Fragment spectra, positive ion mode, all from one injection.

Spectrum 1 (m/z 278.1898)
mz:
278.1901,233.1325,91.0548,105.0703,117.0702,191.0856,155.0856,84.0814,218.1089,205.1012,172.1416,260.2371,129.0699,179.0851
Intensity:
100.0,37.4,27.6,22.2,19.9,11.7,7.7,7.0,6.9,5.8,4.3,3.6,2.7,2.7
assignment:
precursor,C18H17+ (loss of C2H7N),C7H7+ (loss of C13H17N),C8H9+ (loss of C12H15N),C9H9+ (loss of C11H15N),C15H11+ (loss of C5H13N),C12H11+ (loss of C8H13N),C5H10N+ (loss of C15H14),C17H14+•,C16H13+ (loss of C4H11N),-,-,C10H9+ (loss of C10H15N),C14H11+ (loss of C6H13N)
Annotation: Composition C20H24N+; not identified further. (p = 1.00). tR 5.3 min.

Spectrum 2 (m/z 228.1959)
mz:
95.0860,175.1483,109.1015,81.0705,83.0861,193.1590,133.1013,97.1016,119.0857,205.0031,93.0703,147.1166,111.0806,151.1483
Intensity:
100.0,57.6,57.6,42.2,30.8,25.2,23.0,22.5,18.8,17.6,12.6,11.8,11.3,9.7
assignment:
C7H11+ (loss of C6H15NO2),C13H19+ (loss of 2 H2O + NH3),C8H13+ (loss of C5H13NO2),C6H9+ (loss of C7H17NO2),C6H11+ (loss of C7H15NO2),C13H21O+ (loss of H2O + NH3),C10H13+ (loss of C3H13NO2),C7H13+ (loss of C6H13NO2),C9H11+ (loss of C4H15NO2),-,C7H9+ (loss of C6H17NO2),C11H15+ (loss of C2H11NO2),C7H11O+ (loss of C6H15NO),C11H19+ (loss of C2H7NO2)
Annotation: Composition C13H26NO2+; not identified further. (p = 1.00). tR 5.3 min.

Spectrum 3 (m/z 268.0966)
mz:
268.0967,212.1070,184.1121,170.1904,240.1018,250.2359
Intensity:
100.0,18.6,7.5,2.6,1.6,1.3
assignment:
precursor,C14H14NO+ (loss of C2O2),C13H14N+ (loss of C3O3),-,C15H14NO2+ (loss of CO),-
Annotation: Composition C16H14NO3+; not identified further. Likely class: Coumarins and derivatives. (p = 1.00). tR 5.3 min.
Ranked candidates: Coumarin 343, O=C(O)c1cc2cc3c4c(c2oc1=O)CCCN4CCC3 as [M+H-H2O]+: 0.30; Cc1cc(=O)oc2c1c(=O)n1c3c(cccc23)CCC1 as [M+H]+: 0.04; other: 0.66

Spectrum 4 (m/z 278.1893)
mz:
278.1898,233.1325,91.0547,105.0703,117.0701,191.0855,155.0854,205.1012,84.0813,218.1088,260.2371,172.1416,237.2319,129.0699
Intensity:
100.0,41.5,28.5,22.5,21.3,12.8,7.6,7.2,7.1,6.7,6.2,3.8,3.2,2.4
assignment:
precursor,C18H17+ (loss of C2H7N),C7H7+ (loss of C13H17N),C8H9+ (loss of C12H15N),C9H9+ (loss of C11H15N),C15H11+ (loss of C5H13N),C12H11+ (loss of C8H13N),C16H13+ (loss of C4H11N),C5H10N+ (loss of C15H14),C17H14+•,-,-,-,C10H9+ (loss of C10H15N)
Annotation: Composition C20H24N+; not identified further. Likely class: Dibenzocycloheptenes. (p = 1.00). tR 5.4 min.

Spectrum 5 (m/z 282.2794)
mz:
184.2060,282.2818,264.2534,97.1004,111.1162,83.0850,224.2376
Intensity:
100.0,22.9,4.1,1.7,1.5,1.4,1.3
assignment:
C12H26N+ (loss of C6H10O),precursor,-,-,-,-,-
Annotation: Composition C18H36NO+; not identified further. (p = 0.99). tR 5.4 min.

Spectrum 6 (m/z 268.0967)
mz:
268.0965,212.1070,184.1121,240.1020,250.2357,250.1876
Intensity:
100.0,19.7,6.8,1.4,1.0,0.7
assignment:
precursor,C14H14NO+ (loss of C2O2),C13H14N+ (loss of C3O3),C15H14NO2+ (loss of CO),-,-
Annotation: Composition C16H14NO3+; not identified further. (p = 1.00). tR 5.4 min.
Ranked candidates: Coumarin 343, O=C(O)c1cc2cc3c4c(c2oc1=O)CCCN4CCC3 as [M+H-H2O]+: 0.30; Cc1cc(=O)oc2c1c(=O)n1c3c(cccc23)CCC1 as [M+H]+: 0.04; other: 0.66

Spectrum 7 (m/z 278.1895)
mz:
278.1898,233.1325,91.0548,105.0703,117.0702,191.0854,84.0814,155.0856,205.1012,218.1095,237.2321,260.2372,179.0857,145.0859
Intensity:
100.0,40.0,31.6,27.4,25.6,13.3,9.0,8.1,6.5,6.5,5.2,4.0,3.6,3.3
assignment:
precursor,C18H17+ (loss of C2H7N),C7H7+ (loss of C13H17N),C8H9+ (loss of C12H15N),C9H9+ (loss of C11H15N),C15H11+ (loss of C5H13N),C5H10N+ (loss of C15H14),C12H11+ (loss of C8H13N),C16H13+ (loss of C4H11N),C17H14+•,-,-,C14H11+ (loss of C6H13N),-
Annotation: Composition C20H24N+; not identified further. (p = 1.00). tR 5.5 min.

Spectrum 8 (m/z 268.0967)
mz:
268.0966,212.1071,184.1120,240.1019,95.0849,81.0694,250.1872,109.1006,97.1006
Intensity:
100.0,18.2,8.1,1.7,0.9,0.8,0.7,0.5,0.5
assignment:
precursor,C14H14NO+ (loss of C2O2),C13H14N+ (loss of C3O3),C15H14NO2+ (loss of CO),-,C6H9+ (loss of C10H5NO3),-,-,-
Annotation: Composition C16H14NO3+; not identified further. (p = 0.99). tR 5.5 min.

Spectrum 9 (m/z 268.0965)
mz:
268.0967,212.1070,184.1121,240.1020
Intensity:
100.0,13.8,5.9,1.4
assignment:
precursor,C14H14NO+ (loss of C2O2),C13H14N+ (loss of C3O3),C15H14NO2+ (loss of CO)
Annotation: Composition C16H14NO3+; not identified further. (p = 1.00). tR 5.6 min.
Ranked candidates: Coumarin 343, O=C(O)c1cc2cc3c4c(c2oc1=O)CCCN4CCC3 as [M+H-H2O]+: 0.30; Cc1cc(=O)oc2c1c(=O)n1c3c(cccc23)CCC1 as [M+H]+: 0.04; other: 0.66

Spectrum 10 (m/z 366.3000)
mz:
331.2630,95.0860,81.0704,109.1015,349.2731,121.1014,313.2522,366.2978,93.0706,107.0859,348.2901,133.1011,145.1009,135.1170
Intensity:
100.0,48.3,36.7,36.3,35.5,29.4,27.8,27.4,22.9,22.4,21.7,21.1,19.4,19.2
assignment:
C22H35O2+ (loss of H2O + NH3),C7H11+,C6H9+,C8H13+,-,C9H13+,-,precursor,C7H9+,C8H11+,C22H38NO2+ (loss of H2O),C10H13+,C11H13+,C10H15+
Annotation: Composition C22H40NO3+; not identified further. (p = 0.99). tR 5.7 min.

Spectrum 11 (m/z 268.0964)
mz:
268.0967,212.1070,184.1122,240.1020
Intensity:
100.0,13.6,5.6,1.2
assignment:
precursor,C14H14NO+ (loss of C2O2),C13H14N+ (loss of C3O3),C15H14NO2+ (loss of CO)
Annotation: Composition C16H14NO3+; not identified further. Likely class: Coumarins and derivatives. (p = 1.00). tR 5.7 min.
Ranked candidates: Coumarin 343, O=C(O)c1cc2cc3c4c(c2oc1=O)CCCN4CCC3 as [M+H-H2O]+: 0.30; Cc1cc(=O)oc2c1c(=O)n1c3c(cccc23)CCC1 as [M+H]+: 0.04; other: 0.66

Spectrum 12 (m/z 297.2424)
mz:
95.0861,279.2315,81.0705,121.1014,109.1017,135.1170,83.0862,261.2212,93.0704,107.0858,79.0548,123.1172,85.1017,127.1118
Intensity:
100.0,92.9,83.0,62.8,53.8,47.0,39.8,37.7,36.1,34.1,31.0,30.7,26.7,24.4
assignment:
C7H11+,-,C6H9+,C9H13+ (loss of C9H20O3),C8H13+ (loss of C10H20O3),C10H15+ (loss of C8H18O3),C6H11+,C18H29O+ (loss of 2 H2O),C7H9+,C8H11+ (loss of C10H22O3),C6H7+,C9H15+ (loss of C9H18O3),C6H13+,C8H15O+ (loss of C10H18O2)
Annotation: Composition C18H33O3+; not identified further. (p = 1.00). tR 5.7 min.

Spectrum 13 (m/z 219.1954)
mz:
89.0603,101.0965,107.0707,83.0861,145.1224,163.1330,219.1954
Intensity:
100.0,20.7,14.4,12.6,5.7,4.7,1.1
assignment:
-,C6H13O+ (loss of C6H14O2),C4H11O3+ (loss of C8H16),C6H11+ (loss of C6H16O3),C8H17O2+ (loss of C4H10O),C8H19O3+ (loss of C4H8),precursor
Annotation: Composition C12H27O3+; not identified further. (p = 1.00). tR 5.7 min.

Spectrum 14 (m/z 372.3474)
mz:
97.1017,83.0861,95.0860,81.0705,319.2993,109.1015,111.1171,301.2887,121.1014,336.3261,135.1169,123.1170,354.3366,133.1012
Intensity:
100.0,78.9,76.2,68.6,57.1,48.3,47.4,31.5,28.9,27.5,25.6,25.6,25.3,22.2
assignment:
C7H13+,C6H11+,C7H11+,C6H9+,-,C8H13+,C8H15+,-,C9H13+,C22H42NO+ (loss of 2 H2O),C10H15+,C9H15+,C22H44NO2+ (loss of H2O),C10H13+
Annotation: Composition C22H46NO3+; not identified further. (p = 1.00). tR 5.9 min.

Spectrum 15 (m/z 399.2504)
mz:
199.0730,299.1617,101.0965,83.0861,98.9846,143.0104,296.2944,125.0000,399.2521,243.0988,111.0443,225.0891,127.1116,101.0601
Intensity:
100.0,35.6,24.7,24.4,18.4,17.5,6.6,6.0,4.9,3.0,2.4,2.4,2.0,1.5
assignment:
C6H16O5P+,C12H28O6P+ (piece *OP(=O)(OCCOCCCC)OCCOCCCC),C6H13O+ (piece *CCOCCCC),C6H11+,H4O4P+,C2H8O5P+,-,C2H6O4P+,precursor,-,-,C8H18O5P+ (loss of C10H22O2),-,-
Annotation: [M+H]+ of Tri(butoxyethyl)phosphate (C18H39O7P); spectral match. CCCCOCCOP(=O)(OCCOCCCC)OCCOCCCC. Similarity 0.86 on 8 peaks. tR 5.9 min.

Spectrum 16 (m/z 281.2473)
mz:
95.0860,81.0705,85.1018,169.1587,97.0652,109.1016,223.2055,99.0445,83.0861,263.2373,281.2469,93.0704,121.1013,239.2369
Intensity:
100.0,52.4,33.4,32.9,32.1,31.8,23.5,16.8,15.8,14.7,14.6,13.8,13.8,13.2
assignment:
C7H11+ (loss of C11H22O2),C6H9+,C6H13+ (loss of C12H20O2),C11H21O+ (loss of C7H12O),C6H9O+ (loss of C12H24O),C8H13+ (loss of C10H20O2),C15H27O+ (loss of C3H6O),C5H7O2+ (loss of C13H26),C6H11+ (loss of C12H22O2),C18H31O+ (loss of H2O),precursor,C7H9+ (loss of C11H24O2),C9H13+ (loss of C9H20O2),C16H31O+ (loss of C2H2O)
Annotation: Composition C18H33O2+; not identified further. (p = 1.00). tR 6.0 min.

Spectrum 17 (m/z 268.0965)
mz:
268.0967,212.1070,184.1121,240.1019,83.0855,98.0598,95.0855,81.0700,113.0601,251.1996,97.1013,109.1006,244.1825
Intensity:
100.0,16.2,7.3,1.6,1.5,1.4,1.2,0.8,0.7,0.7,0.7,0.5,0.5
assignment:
precursor,C14H14NO+ (loss of C2O2),C13H14N+ (loss of C3O3),C15H14NO2+ (loss of CO),-,C5H8NO+ (loss of C11H6O2),-,C6H9+ (loss of C10H5NO3),C6H9O2+ (loss of C10H5NO),-,-,-,-
Annotation: Composition C16H14NO3+; not identified further. (p = 0.99). tR 6.0 min.

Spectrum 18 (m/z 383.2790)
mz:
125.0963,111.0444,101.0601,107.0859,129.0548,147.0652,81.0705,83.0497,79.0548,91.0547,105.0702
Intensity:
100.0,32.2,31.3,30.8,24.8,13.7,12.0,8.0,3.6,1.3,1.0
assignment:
C8H13O+,C6H7O2+,C5H9O2+,C8H11+,C6H9O3+,C6H11O4+,C6H9+,C5H7O+,-,-,-
Annotation: Likely formula C22H38O5 ([M+H]+, ion C22H39O5+). (p = 0.87). tR 6.1 min.

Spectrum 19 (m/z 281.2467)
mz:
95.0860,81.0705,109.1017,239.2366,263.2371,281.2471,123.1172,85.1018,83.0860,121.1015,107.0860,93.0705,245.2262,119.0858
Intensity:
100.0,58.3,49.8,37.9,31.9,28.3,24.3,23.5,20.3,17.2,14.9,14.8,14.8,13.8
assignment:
C7H11+ (loss of C11H22O2),C6H9+,C8H13+ (loss of C10H20O2),-,C18H31O+ (loss of H2O),precursor,C9H15+ (loss of C9H18O2),C6H13+ (loss of C12H20O2),C6H11+ (loss of C12H22O2),C9H13+ (loss of C9H20O2),C8H11+ (loss of C10H22O2),C7H9+ (loss of C11H24O2),C18H29+ (loss of 2 H2O),C9H11+ (loss of C9H22O2)
Annotation: Composition C18H33O2+; not identified further. (p = 1.00). tR 6.1 min.

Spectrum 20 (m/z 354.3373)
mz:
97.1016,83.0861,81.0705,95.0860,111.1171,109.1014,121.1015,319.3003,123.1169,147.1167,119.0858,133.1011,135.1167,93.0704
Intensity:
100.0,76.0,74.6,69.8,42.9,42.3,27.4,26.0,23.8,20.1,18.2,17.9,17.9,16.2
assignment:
C7H13+,C6H11+,C6H9+,C7H11+,C8H15+,C8H13+,C9H13+,C22H39O+ (loss of H2O + NH3),C9H15+,C11H15+,C9H11+,C10H13+,C10H15+,C7H9+
Annotation: Composition C22H44NO2+; not identified further. (p = 0.96). tR 6.1 min.

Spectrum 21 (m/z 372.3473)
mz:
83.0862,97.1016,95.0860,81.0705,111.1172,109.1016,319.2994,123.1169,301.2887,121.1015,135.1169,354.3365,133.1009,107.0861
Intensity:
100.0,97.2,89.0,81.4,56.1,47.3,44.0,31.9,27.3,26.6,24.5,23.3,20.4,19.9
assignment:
C6H11+,C7H13+,C7H11+,C6H9+,C8H15+,C8H13+,-,C9H15+,-,C9H13+,C10H15+,-,C10H13+,C8H11+
Annotation: Composition C22H46NO3+; not identified further. (p = 1.00). tR 6.1 min.

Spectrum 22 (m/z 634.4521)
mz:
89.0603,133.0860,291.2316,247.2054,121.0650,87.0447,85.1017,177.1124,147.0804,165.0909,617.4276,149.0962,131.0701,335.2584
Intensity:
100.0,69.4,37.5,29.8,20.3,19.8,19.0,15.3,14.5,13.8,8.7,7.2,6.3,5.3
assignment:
C4H9O2+ (piece *CCOCCO),C6H13O3+ (piece *CCOCCOCCO),-,C17H27O+ (piece *CCOc1ccc(CCCCCCCCC)cc1),C8H9O+,C4H7O2+,C6H13+ (piece *CCCCCC),C8H17O4+ (piece *CCOCCOCCOCCO),C10H11O+,C10H13O2+,C33H61O10+ (loss of NH3),C10H13O+,C6H11O3+,C21H35O3+ (piece *CCOCCOCCOc1ccc(CCCCCCCCC)cc1)
Annotation: Level 2: Nonoxynol-9 | C33H60O10 | [M+NH4]+ | CCCCCCCCCc1ccc(OCCOCCOCCOCCOCCOCCOCCOCCOCCO)cc1. tR 6.1 min.

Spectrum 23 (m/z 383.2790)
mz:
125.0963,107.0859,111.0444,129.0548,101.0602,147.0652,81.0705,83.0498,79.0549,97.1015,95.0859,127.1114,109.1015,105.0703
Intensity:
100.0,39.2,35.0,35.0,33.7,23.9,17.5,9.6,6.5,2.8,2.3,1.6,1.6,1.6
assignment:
C8H13O+,C8H11+,C6H7O2+,C6H9O3+,C5H9O2+,C6H11O4+,C6H9+,C5H7O+,C6H7+,-,-,-,-,-
Annotation: Likely formula C22H38O5 ([M+H]+, ion C22H39O5+). (p = 0.87). tR 6.2 min.

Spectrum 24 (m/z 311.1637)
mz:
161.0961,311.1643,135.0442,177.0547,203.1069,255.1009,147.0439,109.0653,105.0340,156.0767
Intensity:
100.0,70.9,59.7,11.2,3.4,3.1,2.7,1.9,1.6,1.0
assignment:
C11H13O+ (piece *C(=O)c1ccc(C(C)(C)C)cc1),precursor,C8H7O2+ methylenedioxybenzyl or methoxybenzoyl,C10H9O3+ (piece *C(=O)CC(=O)c1ccc(OC)cc1),C13H15O2+ (piece *C(=O)CC(=O)c1ccc(C(C)(C)C)cc1),-,C9H7O2+ (loss of C11H16O),-,C7H5O+ benzoyl,-
Annotation: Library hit: Avobenzone; C20H22O3; [M+H]+; COc1ccc(C(=O)CC(=O)c2ccc(C(C)(C)C)cc2)cc1. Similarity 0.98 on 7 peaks. tR 6.2 min.

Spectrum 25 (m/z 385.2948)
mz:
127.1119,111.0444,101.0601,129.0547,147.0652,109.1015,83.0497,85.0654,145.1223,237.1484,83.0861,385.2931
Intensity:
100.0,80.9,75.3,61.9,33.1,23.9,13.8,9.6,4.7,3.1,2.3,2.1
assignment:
C8H15O+,C6H7O2+,C5H9O2+,C6H9O3+,C6H11O4+,C8H13+,C5H7O+,C5H9O+,C8H17O2+,-,-,precursor
Annotation: Ion formula probably C22H41O5+. (p = 0.69). tR 6.3 min.

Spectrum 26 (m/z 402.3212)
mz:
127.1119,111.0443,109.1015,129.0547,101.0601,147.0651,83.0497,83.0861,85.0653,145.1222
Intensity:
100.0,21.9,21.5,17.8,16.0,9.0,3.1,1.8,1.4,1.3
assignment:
C8H15O+,C6H7O2+,C8H13+,C6H9O3+,C5H9O2+,C6H11O4+,-,-,-,-
Annotation: Ion formula probably C22H44NO5+. (p = 0.85). tR 6.3 min.

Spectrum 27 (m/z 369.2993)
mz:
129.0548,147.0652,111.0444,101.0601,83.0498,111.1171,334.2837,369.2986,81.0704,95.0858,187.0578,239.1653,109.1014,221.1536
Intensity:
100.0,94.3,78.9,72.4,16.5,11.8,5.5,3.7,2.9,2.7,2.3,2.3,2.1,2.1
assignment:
C6H9O3+,C6H11O4+,C6H7O2+,C5H9O2+,C5H7O+,C8H15+,-,precursor,-,-,-,-,-,-
Annotation: Likely formula C22H40O4 ([M+H]+, ion C22H41O4+). Likely class: Fatty Acyls. (p = 0.94). tR 6.3 min.

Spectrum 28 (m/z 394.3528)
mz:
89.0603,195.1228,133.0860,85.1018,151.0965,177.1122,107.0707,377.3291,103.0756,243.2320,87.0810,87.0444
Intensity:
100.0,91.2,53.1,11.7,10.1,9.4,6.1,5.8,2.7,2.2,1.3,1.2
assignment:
-,C8H19O5+ (loss of C13H29N),-,C6H13+,C6H15O4+,-,C4H11O3+,-,-,-,-,-
Annotation: Likely formula C21H44O5 ([M+NH4]+, ion C21H48NO5+). Likely class: Organooxygen compounds. (p = 0.98). tR 6.3 min.
Ranked candidates for C21H44O5 [M+NH4]+: 2-[2-[2-(2-tridecoxyethoxy)ethoxy]ethoxy]ethanol, CCCCCCCCCCCCCOCCOCCOCCOCCO: 0.13; 2-[2-[2-(2-tridecan-7-yloxyethoxy)ethoxy]ethoxy]ethanol, CCCCCCC(CCCCCC)OCCOCCOCCOCCO: 0.06; CCCCCCCCCCCC(C)OCCOCCOCCOCCO (in silico): 0.04; other: 0.77

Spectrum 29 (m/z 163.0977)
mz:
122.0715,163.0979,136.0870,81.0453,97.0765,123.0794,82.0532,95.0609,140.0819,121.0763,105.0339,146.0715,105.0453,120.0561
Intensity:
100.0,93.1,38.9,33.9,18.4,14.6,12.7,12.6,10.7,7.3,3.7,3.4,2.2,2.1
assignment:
C6H8N3+ (loss of C2H3N),precursor,C7H10N3+ (loss of HCN),C4H5N2+ (loss of C4H6N2),C5H9N2+ (loss of C3H2N2),C6H9N3+•,-,C5H7N2+ (loss of C3H4N2),-,C7H9N2+ (loss of CH2N2),-,-,-,-
Annotation: Composition C8H11N4+; not identified further. (p = 1.00). tR 6.3 min.

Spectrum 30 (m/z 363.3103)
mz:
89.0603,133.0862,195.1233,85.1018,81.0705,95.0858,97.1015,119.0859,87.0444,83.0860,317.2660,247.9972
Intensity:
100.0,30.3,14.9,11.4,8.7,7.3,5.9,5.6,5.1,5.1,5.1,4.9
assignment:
-,-,C8H19O5+ (loss of C12H24),C6H13+,C6H9+,C7H11+,C7H13+,C9H11+,C4H7O2+,C6H11+,-,-
Annotation: Composition C20H43O5+; not identified further. (p = 1.00). tR 6.3 min.

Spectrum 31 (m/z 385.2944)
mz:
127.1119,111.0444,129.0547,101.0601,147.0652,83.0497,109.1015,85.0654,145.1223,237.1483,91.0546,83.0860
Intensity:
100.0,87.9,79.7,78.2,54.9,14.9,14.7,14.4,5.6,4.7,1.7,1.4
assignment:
C8H15O+,C6H7O2+,C6H9O3+,C5H9O2+,C6H11O4+,C5H7O+,C8H13+,C5H9O+,C8H17O2+,-,-,-
Annotation: Ion formula probably C22H41O5+. (p = 0.69). tR 6.4 min.

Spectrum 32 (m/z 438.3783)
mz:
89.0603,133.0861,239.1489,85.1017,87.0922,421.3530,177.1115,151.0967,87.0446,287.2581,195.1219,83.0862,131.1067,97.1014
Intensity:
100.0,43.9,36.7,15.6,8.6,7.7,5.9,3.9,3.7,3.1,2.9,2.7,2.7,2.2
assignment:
-,-,C10H23O6+ (loss of C13H29N),C6H13+,-,C23H49O6+ (loss of NH3),-,-,-,-,-,-,-,-
Annotation: Likely formula C23H48O6 ([M+NH4]+, ion C23H52NO6+). Likely class: Organooxygen compounds. (p = 0.97). tR 6.4 min.
Ranked candidates for C23H48O6 [M+NH4]+: 2-[2-[2-[2-(2-tridecoxyethoxy)ethoxy]ethoxy]ethoxy]ethanol, CCCCCCCCCCCCCOCCOCCOCCOCCOCCO: 0.30; other: 0.70

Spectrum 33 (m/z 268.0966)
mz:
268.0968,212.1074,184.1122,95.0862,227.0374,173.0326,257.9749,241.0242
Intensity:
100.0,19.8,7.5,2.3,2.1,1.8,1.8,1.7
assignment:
precursor,C14H14NO+ (loss of C2O2),C13H14N+ (loss of C3O3),-,-,-,-,-
Annotation: Composition C16H14NO3+; not identified further. (p = 0.99). tR 6.4 min.
Ranked candidates for C16H15NO4 [M+H-H2O]+: Coumarin 343, O=C(O)c1cc2cc3c4c(c2oc1=O)CCCN4CCC3: 0.30; other: 0.70

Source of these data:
MS platform: Q Exactive
Preparation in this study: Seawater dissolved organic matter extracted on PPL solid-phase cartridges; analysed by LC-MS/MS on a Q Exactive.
This injection: run type: pooled QC
Dataset: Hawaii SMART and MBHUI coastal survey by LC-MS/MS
Keywords: DOM, Hawaii, Non-targeted LC-MS/MS
Repository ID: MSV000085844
